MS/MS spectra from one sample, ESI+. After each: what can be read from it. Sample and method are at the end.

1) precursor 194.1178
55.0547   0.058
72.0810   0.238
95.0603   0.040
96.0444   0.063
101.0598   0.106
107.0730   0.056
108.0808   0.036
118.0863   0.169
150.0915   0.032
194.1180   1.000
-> Ion formula probably C11H16NO2+. RT = 0.3 min.
Assigned peaks: 55.0547 C4H7+; 72.0810 C4H10N+; 96.0444 C5H6NO+; 101.0598 C5H9O2+; 107.0730 C7H9N+•; 108.0808 C7H10N+; 118.0863 C5H12NO2+; 150.0915 C9H12NO+; 194.1180 precursor

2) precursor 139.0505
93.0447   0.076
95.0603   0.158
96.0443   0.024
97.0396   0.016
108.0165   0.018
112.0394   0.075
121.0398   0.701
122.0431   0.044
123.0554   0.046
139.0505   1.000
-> Urocanic acid, C6H6N2O2, [M+H]+, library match (level 2). SMILES c1nc[nH]c1C=CC(=O)O. Compound class: Organoheterocyclic compounds > Azoles. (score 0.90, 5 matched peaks). RT = 0.3 min.
Assigned peaks: 93.0447 C5H5N2+; 95.0603 C5H7N2+; 97.0396 C4H5N2O+; 121.0398 C6H5N2O+; 139.0505 precursor

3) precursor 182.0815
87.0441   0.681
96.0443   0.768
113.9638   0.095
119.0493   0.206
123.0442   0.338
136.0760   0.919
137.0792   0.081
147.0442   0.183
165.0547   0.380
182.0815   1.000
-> Ion formula C9H12NO3+; adduct and structure open. RT = 0.3 min.
Assigned peaks: 87.0441 C4H7O2+; 96.0443 C5H6NO+; 119.0493 C8H7O+; 123.0442 C7H7O2+; 136.0760 C8H10NO+; 147.0442 C9H7O2+; 165.0547 C9H9O3+; 182.0815 precursor

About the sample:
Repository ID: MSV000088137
